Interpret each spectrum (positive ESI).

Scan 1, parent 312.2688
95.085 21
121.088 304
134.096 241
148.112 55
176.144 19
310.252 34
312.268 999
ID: Composition C22H34N+; not identified further. Class: Pyridines and derivatives. Confidence 0.97. Retention 16.9 min.
Peak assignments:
  312.268 precursor
  176.144 C12H18N+
  148.112 C10H14N+
  134.096 C9H12N+
  95.085 C7H11+

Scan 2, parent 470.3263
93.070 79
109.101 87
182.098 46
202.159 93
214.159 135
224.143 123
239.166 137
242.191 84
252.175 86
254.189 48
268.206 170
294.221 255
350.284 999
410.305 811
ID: Best ion formula, uncertain: C29H44NO4+. Confidence 0.56. Retention 16.7 min.
Peak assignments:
  410.305 C27H40NO2+ loss of C2H4O2
  350.284 C25H36N+
  294.221 C21H28N+
  268.206 C19H26N+
  254.189 C18H24N+
  239.166 C17H21N+•
  224.143 C16H18N+
  214.159 C15H20N+
  202.159 C14H20N+
  109.101 C8H13+
  93.070 C7H9+

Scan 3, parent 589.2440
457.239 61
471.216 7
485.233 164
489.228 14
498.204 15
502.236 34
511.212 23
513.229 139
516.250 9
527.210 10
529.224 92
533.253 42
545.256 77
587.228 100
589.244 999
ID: No confident match or formula. Retention 17.0 min.

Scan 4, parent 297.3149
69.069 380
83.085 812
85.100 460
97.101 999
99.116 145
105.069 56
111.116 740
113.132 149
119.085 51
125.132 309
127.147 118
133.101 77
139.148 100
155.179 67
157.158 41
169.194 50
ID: Composition C20H41O+; not identified further. Confidence 0.98. Retention 16.9 min.
Peak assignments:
  169.194 C12H25+
  157.158 C10H21O+
  155.179 C11H23+
  139.148 C10H19+
  127.147 C9H19+
  125.132 C9H17+
  113.132 C8H17+
  111.116 C8H15+
  99.116 C7H15+
  97.101 C7H13+
  85.100 C6H13+
  83.085 C6H11+

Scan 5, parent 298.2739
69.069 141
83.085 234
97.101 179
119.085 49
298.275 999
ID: Composition C18H36NO2+; not identified further. Confidence 1.00. Retention 17.3 min.
Peak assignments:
  298.275 precursor
  119.085 C9H11+
  97.101 C7H13+
  83.085 C6H11+
  69.069 C5H9+

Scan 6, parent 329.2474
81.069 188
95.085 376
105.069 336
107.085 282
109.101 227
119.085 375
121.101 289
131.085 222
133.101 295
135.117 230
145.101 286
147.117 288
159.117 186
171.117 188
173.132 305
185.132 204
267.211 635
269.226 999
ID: Composition C22H33O2+; not identified further. Confidence 1.00. Retention 16.6 min.
Peak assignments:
  269.226 C20H29+ loss of C2H4O2
  267.211 C20H27+ loss of C2H6O2
  119.085 C9H11+
  109.101 C8H13+
  107.085 C8H11+
  105.069 C8H9+
  95.085 C7H11+
  81.069 C6H9+

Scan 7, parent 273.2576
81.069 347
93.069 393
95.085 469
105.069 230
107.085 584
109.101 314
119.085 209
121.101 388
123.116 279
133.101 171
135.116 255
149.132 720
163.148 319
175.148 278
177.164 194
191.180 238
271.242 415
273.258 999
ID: Composition C20H33+; not identified further. Confidence 1.00. Retention 17.2 min.
Peak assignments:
  273.258 precursor
  177.164 C13H21+ loss of C7H12
  175.148 C13H19+ loss of C7H14
  163.148 C12H19+
  149.132 C11H17+
  123.116 C9H15+
  119.085 C9H11+
  109.101 C8H13+
  107.085 C8H11+
  105.069 C8H9+
  95.085 C7H11+
  93.069 C7H9+
  81.069 C6H9+

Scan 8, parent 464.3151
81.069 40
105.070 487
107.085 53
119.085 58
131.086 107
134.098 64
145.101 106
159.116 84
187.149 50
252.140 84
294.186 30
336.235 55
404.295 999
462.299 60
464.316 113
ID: Composition C30H42NO3+; not identified further. Confidence 0.98. Retention 15.4 min.
Peak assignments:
  464.316 precursor
  404.295 C28H38NO+ loss of C2H4O2
  119.085 C9H11+
  107.085 C8H11+
  105.070 C8H9+
  81.069 C6H9+

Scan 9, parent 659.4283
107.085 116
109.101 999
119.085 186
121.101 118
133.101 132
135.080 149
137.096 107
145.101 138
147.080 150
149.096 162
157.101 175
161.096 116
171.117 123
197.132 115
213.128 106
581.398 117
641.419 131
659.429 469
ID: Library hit: Fucoxanthin; C42H58O6; [M+H]+; CC(=O)OC1CC(C)(C)C(=C=CC(C)=CC=CC(C)=CC=CC=C(C)C=CC=C(C)C(=O)CC23OC2(C)CC(O)CC3(C)C)C(C)(O)C1. Belongs to Lipids and lipid-like molecules > Prenol lipids. Retention 16.4 min.
Peak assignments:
  659.429 precursor
  213.128 C15H17O+
  161.096 C11H13O+
  149.096 C10H13O+
  147.080 C10H11O+
  137.096 C9H13O+
  135.080 C9H11O+
  119.085 C9H11+
  109.101 C8H13+
  107.085 C8H11+

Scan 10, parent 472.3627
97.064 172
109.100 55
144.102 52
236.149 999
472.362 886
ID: lyso-DGTS or lyso-DGTA betaine lipid; LDGTS 16:1; C26H49NO6; [M+H]+. Retention 15.4 min.
Peak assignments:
  472.362 precursor
  236.149 C10H22NO5+
  144.102 C7H14NO2+
  109.100 C8H13+
  97.064 C6H9O+

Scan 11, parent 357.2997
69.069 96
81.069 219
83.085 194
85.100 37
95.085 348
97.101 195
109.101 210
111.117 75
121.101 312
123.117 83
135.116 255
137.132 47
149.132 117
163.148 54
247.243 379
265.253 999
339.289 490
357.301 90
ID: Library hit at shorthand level: MG 18:1 | C21H40O4 | [M+H]+. (monoacylglycerol). Retention 16.1 min.
Peak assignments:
  357.301 precursor
  339.289 C21H39O3+ loss of H2O
  265.253 C18H33O+ loss of C3H8O3
  163.148 C12H19+
  149.132 C11H17+
  137.132 C10H17+
  123.117 C9H15+
  111.117 C8H15+
  109.101 C8H13+
  97.101 C7H13+
  95.085 C7H11+
  83.085 C6H11+
  81.069 C6H9+

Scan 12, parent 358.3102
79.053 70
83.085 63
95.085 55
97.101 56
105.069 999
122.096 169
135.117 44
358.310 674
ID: C24H40NO+; most likely C24H39NO as [M+H]+. No structure assigned. Confidence 0.96. Retention 17.0 min.
Peak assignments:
  358.310 precursor
  122.096 C8H12N+
  105.069 C8H9+
  97.101 C7H13+
  95.085 C7H11+
  83.085 C6H11+

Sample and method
Species: Dictyota pulchella
Instrument: impact II
Preparation in this study: Organic extracts (MeOH; BuOH and EtOAc fractions of Dichothrix) analyzed by LC-MS/MS on a Bruker impact II.
Data set: Sea Urchin Feeding studies
MassIVE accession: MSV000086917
